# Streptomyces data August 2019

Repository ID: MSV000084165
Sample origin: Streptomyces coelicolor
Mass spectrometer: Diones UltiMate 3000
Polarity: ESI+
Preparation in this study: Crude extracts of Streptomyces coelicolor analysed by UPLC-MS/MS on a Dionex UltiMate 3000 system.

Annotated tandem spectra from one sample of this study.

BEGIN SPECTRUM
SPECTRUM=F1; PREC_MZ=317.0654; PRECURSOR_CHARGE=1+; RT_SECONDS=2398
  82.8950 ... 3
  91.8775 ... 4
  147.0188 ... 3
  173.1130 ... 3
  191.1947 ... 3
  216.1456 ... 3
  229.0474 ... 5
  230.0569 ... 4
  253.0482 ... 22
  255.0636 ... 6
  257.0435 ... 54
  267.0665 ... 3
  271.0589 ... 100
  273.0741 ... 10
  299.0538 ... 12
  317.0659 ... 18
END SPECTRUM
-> The ion is C16H13O7+.
Peak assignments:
317.0659 precursor
299.0538 C16H11O6+ (H2O lost)
273.0741 C15H13O5+ (CO2 lost)
271.0589 C15H11O5+ (CH2O2 lost)
257.0435 C14H9O5+ (C2H4O2 lost)
255.0636 C15H11O4+ (CH2O3 lost)
253.0482 C15H9O4+ (CH2O2 + H2O lost)
229.0474 C13H9O4+ (C3H4O3 lost)

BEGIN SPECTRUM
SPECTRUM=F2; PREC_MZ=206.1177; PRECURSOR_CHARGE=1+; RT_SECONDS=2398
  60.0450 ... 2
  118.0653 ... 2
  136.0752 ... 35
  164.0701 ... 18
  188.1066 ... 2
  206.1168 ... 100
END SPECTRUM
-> Ion C12H16NO2+, likely [M+H]+ of C12H15NO2; structure open.
Peak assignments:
206.1168 precursor
188.1066 C12H14NO+ (H2O lost)
164.0701 C9H10NO2+ (C3H6 lost)
136.0752 C8H10NO+ (C4H6O lost)
118.0653 C8H8N+ (C4H8O2 lost)
60.0450 C2H6NO+
Ranked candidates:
Bucetin, CCOc1ccc(NC(=O)CC(C)O)cc1 as [M+H-H2O]+, p=8%
N-(4-acetylphenyl)butanamide, CCCC(=O)Nc1ccc(C(C)=O)cc1 as [M+H]+, p=5%
N-(2,3-dihydro-1-benzofuran-5-yl)-2-methylpropanamide, CC(C)C(=O)Nc1ccc2c(c1)CCO2 as [M+H]+, p=4%
N-(2,3-dihydro-1-benzofuran-5-yl)butanamide, CCCC(=O)Nc1ccc2c(c1)CCO2 as [M+H]+, p=3%
other, p=80%

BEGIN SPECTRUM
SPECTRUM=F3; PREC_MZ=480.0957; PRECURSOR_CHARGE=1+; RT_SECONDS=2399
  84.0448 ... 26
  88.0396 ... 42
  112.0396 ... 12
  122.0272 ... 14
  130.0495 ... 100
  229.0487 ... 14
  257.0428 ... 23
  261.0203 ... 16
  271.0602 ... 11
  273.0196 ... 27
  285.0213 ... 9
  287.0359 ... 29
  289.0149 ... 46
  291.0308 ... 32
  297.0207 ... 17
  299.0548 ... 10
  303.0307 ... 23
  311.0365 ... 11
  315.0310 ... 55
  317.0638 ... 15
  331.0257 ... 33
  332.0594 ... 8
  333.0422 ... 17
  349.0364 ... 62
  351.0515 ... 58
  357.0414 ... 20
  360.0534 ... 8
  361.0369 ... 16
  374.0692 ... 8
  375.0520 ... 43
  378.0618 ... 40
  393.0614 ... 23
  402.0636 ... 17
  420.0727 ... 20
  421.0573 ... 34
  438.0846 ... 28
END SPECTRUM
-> Ion C21H22NO10S+, likely [M+H]+ of C21H21NO10S; structure open.
Peak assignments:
438.0846 C19H20NO9S+ (C2H2O lost)
421.0573 C19H17O9S+ (C2H5NO lost)
420.0727 C19H18NO8S+ (C2H4O2 lost)
402.0636 C19H16NO7S+ (C2H6O3 lost)
375.0520 C18H15O7S+
374.0692 C18H16NO6S+
361.0369 C17H13O7S+
360.0534 C17H14NO6S+
357.0414 C18H13O6S+
351.0515 C16H15O7S+
349.0364 C16H13O7S+
333.0422 C16H13O6S+
331.0257 C16H11O6S+
315.0310 C16H11O5S+
311.0365 C17H11O4S+
303.0307 C15H11O5S+
299.0548 C16H11O6+
297.0207 C16H9O4S+
291.0308 C14H11O5S+
289.0149 C14H9O5S+
287.0359 C15H11O4S+
285.0213 C15H9O4S+
273.0196 C14H9O4S+
271.0602 C15H11O5+
261.0203 C13H9O4S+
229.0487 C13H9O4+
130.0495 C5H8NO3+
122.0272 C3H8NO2S+
112.0396 C5H6NO2+
88.0396 C3H6NO2+
84.0448 C4H6NO+

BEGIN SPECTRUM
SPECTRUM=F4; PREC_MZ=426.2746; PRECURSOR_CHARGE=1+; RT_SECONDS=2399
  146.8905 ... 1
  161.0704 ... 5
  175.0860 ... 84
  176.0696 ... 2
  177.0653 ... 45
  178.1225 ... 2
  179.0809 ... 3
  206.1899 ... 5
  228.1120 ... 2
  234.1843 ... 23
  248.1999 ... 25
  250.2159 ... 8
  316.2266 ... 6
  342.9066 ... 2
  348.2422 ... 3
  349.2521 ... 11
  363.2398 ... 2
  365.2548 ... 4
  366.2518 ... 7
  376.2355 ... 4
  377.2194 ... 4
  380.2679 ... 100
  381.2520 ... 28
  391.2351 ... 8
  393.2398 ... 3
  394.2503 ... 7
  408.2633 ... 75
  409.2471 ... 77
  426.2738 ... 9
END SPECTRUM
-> The ion is C25H36N3O3+.
Peak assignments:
426.2738 precursor
409.2471 C25H33N2O3+ (NH3 lost)
408.2633 C25H34N3O2+ (H2O lost)
394.2503 C24H32N3O2+ (CH4O lost)
391.2351 C25H31N2O2+ (H2O + NH3 lost)
381.2520 C24H33N2O2+ (CH3NO lost)
380.2679 C24H34N3O+ (CH2O2 lost)
376.2355 C24H30N3O+ (CH6O2 lost)
366.2518 C23H32N3O+ (C2H4O2 lost)
316.2266 C20H30NO2+
250.2159 C16H28NO+
248.1999 C16H26NO+
234.1843 C15H24NO+
206.1899 C14H24N+
177.0653 C9H9N2O2+
175.0860 C10H11N2O+
161.0704 C9H9N2O+

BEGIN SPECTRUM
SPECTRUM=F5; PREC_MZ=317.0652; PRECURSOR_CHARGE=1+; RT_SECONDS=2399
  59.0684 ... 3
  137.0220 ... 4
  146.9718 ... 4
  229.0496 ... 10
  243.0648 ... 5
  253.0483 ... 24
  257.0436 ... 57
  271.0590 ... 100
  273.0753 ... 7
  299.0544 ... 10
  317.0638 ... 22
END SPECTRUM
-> The ion is C16H13O7+.
Peak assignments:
317.0638 precursor
299.0544 C16H11O6+ (H2O lost)
273.0753 C15H13O5+ (CO2 lost)
271.0590 C15H11O5+ (CH2O2 lost)
257.0436 C14H9O5+ (C2H4O2 lost)
253.0483 C15H9O4+ (CH2O2 + H2O lost)
243.0648 C14H11O4+ (C2H2O3 lost)
229.0496 C13H9O4+ (C3H4O3 lost)

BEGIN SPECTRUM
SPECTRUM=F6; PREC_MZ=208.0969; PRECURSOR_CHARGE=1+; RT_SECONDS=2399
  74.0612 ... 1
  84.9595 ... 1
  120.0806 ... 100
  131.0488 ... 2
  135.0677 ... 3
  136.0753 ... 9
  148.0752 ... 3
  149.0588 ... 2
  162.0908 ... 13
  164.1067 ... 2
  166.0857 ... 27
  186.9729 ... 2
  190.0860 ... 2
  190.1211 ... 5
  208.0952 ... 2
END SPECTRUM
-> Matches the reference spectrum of N-acetylphenylalanine. Formula C11H13NO3, ion [M+H]+, structure C(=O)(O)C(Cc1ccccc1)NC(C)=O. Belongs to Organic acids and derivatives / Carboxylic acids and derivatives.
Peak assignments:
208.0952 precursor
166.0857 C9H12NO2+ (C2H2O lost)
162.0908 C10H12NO+ (CH2O2 lost)
149.0588 C9H9O2+ (piece *C(Cc1ccccc1)C(=O)O)
131.0488 C9H7O+ (C2H7NO2 lost)
120.0806 C8H10N+ phenylalanine immonium

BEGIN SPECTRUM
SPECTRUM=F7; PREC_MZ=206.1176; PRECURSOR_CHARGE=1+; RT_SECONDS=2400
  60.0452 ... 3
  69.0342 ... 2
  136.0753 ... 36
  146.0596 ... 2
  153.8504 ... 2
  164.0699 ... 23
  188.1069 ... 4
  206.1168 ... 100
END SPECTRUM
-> Ion C12H16NO2+, likely [M+H]+ of C12H15NO2; structure open.
Peak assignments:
206.1168 precursor
188.1069 C12H14NO+ (H2O lost)
164.0699 C9H10NO2+ (C3H6 lost)
146.0596 C9H8NO+ (C3H8O lost)
136.0753 C8H10NO+ (C4H6O lost)
69.0342 C4H5O+
60.0452 C2H6NO+
Ranked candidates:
Bucetin, CCOc1ccc(NC(=O)CC(C)O)cc1 as [M+H-H2O]+, p=8%
N-(4-acetylphenyl)butanamide, CCCC(=O)Nc1ccc(C(C)=O)cc1 as [M+H]+, p=5%
N-(2,3-dihydro-1-benzofuran-5-yl)-2-methylpropanamide, CC(C)C(=O)Nc1ccc2c(c1)CCO2 as [M+H]+, p=4%
N-(2,3-dihydro-1-benzofuran-5-yl)butanamide, CCCC(=O)Nc1ccc2c(c1)CCO2 as [M+H]+, p=3%
other, p=80%

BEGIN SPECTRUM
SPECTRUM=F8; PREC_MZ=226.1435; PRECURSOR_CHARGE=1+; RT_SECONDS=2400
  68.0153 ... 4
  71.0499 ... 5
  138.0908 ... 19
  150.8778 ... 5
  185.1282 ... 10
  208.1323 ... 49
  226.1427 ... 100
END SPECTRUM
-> Ion C12H20NO3+, likely [M+H]+ of C12H19NO3; structure open.
Peak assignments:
226.1427 precursor
208.1323 C12H18NO2+ (H2O lost)
138.0908 C8H12NO+ (C4H8O2 lost)
71.0499 C4H7O+
